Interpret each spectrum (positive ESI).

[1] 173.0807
137.0596 100 C8H9O2+
109.0647 63 C7H9O+
81.0698 38 C6H9+
155.0701 23 C8H11O3+
111.0439 18 C6H7O2+
127.0753 15 C7H11O2+
93.0698 8 C7H9+
132.0034 7
138.0629 7
173.0802 6 precursor
83.0490 6 C5H7O+
67.0543 5 C5H7+
79.0541 5 C6H7+
113.9403 5
ID: Composition C8H13O4+; not identified further. May be an in-source fragment. (p = 1.00). tR 246 s.

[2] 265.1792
195.1014 100 C11H15O3+
177.0907 98 C11H13O2+
149.0958 49 C10H13O+
111.0437 27 C6H7O2+
213.1117 22
121.1008 19 C9H13+
167.1065 18 C10H15O2+
131.0853 16 C10H11+
153.0911 5 C9H13O2+
107.0853 5 C8H11+
159.0811 4
135.0799 3
133.1019 3
211.0967 3
ID: Composition C16H25O3+; not identified further. (p = 0.99). tR 235 s.

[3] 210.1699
59.0494 100 C3H7O+
149.0594 22
105.0335 12
117.0907 8 C6H13O2+
129.0180 5
139.0022 4
57.0336 3
95.0857 2
193.0848 2
163.9400 2
84.9595 2
113.9632 2
111.0078 2
165.0542 2
ID: C9H24NO4+; most likely C9H20O4 as [M+NH4]+. No structure assigned. (p = 0.97). tR 234 s.
Candidates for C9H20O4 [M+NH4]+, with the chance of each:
  2-[2-(2-hydroxypropoxy)propoxy]propan-1-ol, CC(O)COC(C)COC(C)CO 8%
  3-[3-(3-hydroxypropoxy)propoxy]propan-1-ol, OCCCOCCCOCCCO 8%
  other 84%

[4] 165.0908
73.0647 100 C4H9O+
69.0335 78 C4H5O+
59.0493 52 C3H7O+
142.9667 45
124.9563 40
97.0283 34 C5H5O2+
87.0440 32 C4H7O2+
101.0595 31 C5H9O2+
71.0491 24 C4H7O+
119.0856 22 C9H11+
73.0283 19 C3H5O2+
89.0231 15
147.0805 15 C10H11O+
165.0912 15 precursor
ID: Composition C10H13O2+; not identified further. (p = 1.00). tR 218 s.

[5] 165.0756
69.0335 100 C4H5O+
73.0647 74 C4H9O+
142.9668 57
59.0493 52 C3H7O+
101.0596 46 C5H9O2+
97.0282 42 C5H5O2+
124.9562 41
87.0440 41 C4H7O2+
71.0491 35 C4H7O+
73.0283 31 C3H5O2+
119.0855 22
103.0388 21 C4H7O3+
89.0232 19 C3H5O3+
147.0802 18
ID: C6H13O5+; most likely C6H12O5 as [M+H]+. No structure assigned. (p = 0.97). tR 245 s.
Candidates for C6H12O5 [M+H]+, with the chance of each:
  2-o-methylxylose, COC(C=O)C(O)C(O)CO 4%
  3,3,4-trihydroxy-2-methoxypentanal, COC(C=O)C(O)(O)C(C)O 3%
  3-O-Methyl-xylose, COC(C(O)C=O)C(O)CO 3%
  COC(C(=O)O)C(O)C(C)O (in silico) 3%
  other 87%

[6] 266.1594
195.1015 100 C11H15O3+
177.0908 88 C11H13O2+
149.0959 61 C10H13O+
111.0440 34 C6H7O2+
213.1117 28 C11H17O4+
131.0853 21 C10H11+
167.1065 18 C10H15O2+
121.1010 16 C9H13+
153.0911 13 C9H13O2+
107.0856 9 C8H11+
196.1052 7
98.9842 7
159.0805 7
151.0391 4
ID: Composition C11H24NO6+; not identified further. (p = 0.99). tR 227 s.

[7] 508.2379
85.0284 100 C4H5O2+
151.0754 40 C9H11O2+
85.0646 29 C5H9O+
71.0490 13 C4H7O+
143.0704 12 C7H11O3+
87.0440 12 C4H7O2+
99.0439 12 C5H7O2+
181.0862 11 C10H13O3+
83.0490 11 C5H7O+
161.0808 9 C7H13O4+
368.8346 7
69.0336 6 C4H5O+
57.0335 6 C3H5O+
111.0443 6 C6H7O2+
ID: C22H38NO12+; most likely C22H34O12 as [M+NH4]+. No structure assigned. (p = 0.99). tR 239 s.

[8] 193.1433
59.0493 100 C3H7O+
107.9598 15
151.9492 6
135.0438 4
57.0335 4
133.1011 3
60.0525 3
117.0907 3
93.0697 3
164.9844 2
175.1480 2
69.0333 1
135.1167 1
58.0653 1
ID: C9H21O4+; most likely C9H20O4 as [M+H]+. No structure assigned. Class: Organooxygen compounds. (p = 0.91). tR 244 s.
Candidates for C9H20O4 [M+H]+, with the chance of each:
  2-[2-(2-hydroxypropoxy)propoxy]propan-1-ol, CC(O)COC(C)COC(C)CO 35%
  3-[3-(3-hydroxypropoxy)propoxy]propan-1-ol, OCCCOCCCOCCCO 5%
  1-[2-(2-hydroxypropoxy)propoxy]propan-2-ol, CC(O)COCC(C)OCC(C)O 3%
  other 57%

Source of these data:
Listed for the study as a whole: Bacteria, Fungi
Acquired on: Q Exactive Plus
Sample metadata: extract: 50% methanol soak; method: reverse phase LC-MS/MS, Q Exactive Plus; material: wood shavings extract
Project: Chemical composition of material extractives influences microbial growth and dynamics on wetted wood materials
